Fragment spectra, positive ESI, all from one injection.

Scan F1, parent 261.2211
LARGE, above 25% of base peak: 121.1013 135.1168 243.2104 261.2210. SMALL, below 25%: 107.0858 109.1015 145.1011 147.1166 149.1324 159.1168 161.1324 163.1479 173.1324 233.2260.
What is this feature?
FA 18:3, C18H30O2, [M+H-H2O]+ (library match). Compound class: fatty acid. It comes off at 352 s.
Peak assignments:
107.0858 C8H11+
109.1015 C8H13+
135.1168 C10H15+
145.1011 C11H13+
147.1166 C11H15+
149.1324 C11H17+
159.1168 C12H15+
161.1324 C12H17+
163.1479 C12H19+ loss of C6H10O
173.1324 C13H17+ loss of C5H12O
243.2104 C18H27+ loss of H2O
261.2210 precursor

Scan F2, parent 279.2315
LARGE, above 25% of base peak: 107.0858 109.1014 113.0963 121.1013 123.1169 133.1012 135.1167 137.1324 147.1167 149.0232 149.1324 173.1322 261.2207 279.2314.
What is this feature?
C18H30O2, [M+H]+: FA 18:3 or an isomer (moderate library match). It comes off at 264 s.
Peak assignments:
107.0858 C8H11+
109.1014 C8H13+
123.1169 C9H15+
133.1012 C10H13+
135.1167 C10H15+
137.1324 C10H17+
147.1167 C11H15+
149.1324 C11H17+
261.2207 C18H29O+ loss of H2O
279.2314 precursor

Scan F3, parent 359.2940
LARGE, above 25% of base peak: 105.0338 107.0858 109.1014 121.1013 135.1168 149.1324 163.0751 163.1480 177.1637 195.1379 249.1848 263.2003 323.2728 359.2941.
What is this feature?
[M+H-H2O]+, C24H40O3, CC(CCC(=O)O)C1CCC2C3CCC4CC(O)CCC4(C)C3CCC12C, Lithocholic acid [level 2]. (Lipids and lipid-like molecules / Steroids and steroid derivatives). It comes off at 339 s.
Peak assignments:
107.0858 C8H11+
109.1014 C8H13+
135.1168 C10H15+
149.1324 C11H17+
163.1480 C12H19+
177.1637 C13H21+
195.1379 C12H19O2+
249.1848 C16H25O2+
263.2003 C17H27O2+ loss of C7H12
323.2728 C24H35+ loss of 2 H2O
359.2941 precursor

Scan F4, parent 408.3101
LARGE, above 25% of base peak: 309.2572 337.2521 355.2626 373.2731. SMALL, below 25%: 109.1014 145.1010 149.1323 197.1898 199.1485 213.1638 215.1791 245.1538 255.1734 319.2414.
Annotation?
Level 3: C24H38O4 | [M+NH4]+ | 12-Ketolithocholic acid or isomer | CC(CCC(=O)O)C1CCC2C3CCC4CC(O)CCC4(C)C3CC(=O)C12C. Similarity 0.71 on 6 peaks. It comes off at 276 s.
Peak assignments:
109.1014 C8H13+
309.2572 C23H33+ loss of CH9NO4
337.2521 C24H33O+ loss of H9NO3
355.2626 C24H35O2+ loss of 2 H2O + NH3
373.2731 C24H37O3+ loss of H2O + NH3

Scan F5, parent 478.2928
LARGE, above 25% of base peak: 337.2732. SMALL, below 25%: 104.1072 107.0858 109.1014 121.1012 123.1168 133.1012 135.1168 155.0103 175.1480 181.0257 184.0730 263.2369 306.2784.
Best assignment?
Precursor ion composition C23H45NO7P+; no structure assigned. It comes off at 309 s.
Peak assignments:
104.1072 C5H14NO+
107.0858 C8H11+
109.1014 C8H13+
123.1168 C9H15+
133.1012 C10H13+
155.0103 C3H8O5P+
181.0257 C5H10O5P+
184.0730 C5H15NO4P+
306.2784 C20H36NO+
337.2732 C21H37O3+

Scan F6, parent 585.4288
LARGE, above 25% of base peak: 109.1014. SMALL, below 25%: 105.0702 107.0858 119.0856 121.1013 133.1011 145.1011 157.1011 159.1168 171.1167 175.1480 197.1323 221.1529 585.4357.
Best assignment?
Level 3: C40H56O3 | [M+H]+ | Antheraxanthin or isomer | CC(C=CC=C(C)C=CC1=C(C)CC(O)CC1(C)C)=CC=CC=C(C)C=CC=C(C)C=CC12OC1(C)CC(O)CC2(C)C. It comes off at 430 s.
Peak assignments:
105.0702 C8H9+
107.0858 C8H11+
109.1014 C8H13+
119.0856 C9H11+
133.1011 C10H13+
145.1011 C11H13+
157.1011 C12H13+
159.1168 C12H15+
171.1167 C13H15+
175.1480 C13H19+
197.1323 C15H17+
221.1529 C14H21O2+
585.4357 precursor

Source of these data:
Listed for the study as a whole: Homo sapiens, Felis catus
Instrument: qExactive
Study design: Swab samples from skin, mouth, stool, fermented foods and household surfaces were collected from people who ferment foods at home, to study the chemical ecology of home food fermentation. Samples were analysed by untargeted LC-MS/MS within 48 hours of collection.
Preparation in this study: Swabs extracted 2 h in 70% methanol, dried, redissolved in methanol; Vanquish UHPLC C18 Kinetex column, water/acetonitrile with 0.1% formic acid gradient, QExactive positive mode data-dependent MS/MS.
Extract: 70% methanol swab extract
Method: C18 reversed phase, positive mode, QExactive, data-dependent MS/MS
Dataset: Fermentation Festival Samples GNPS
Tags: Fermentation
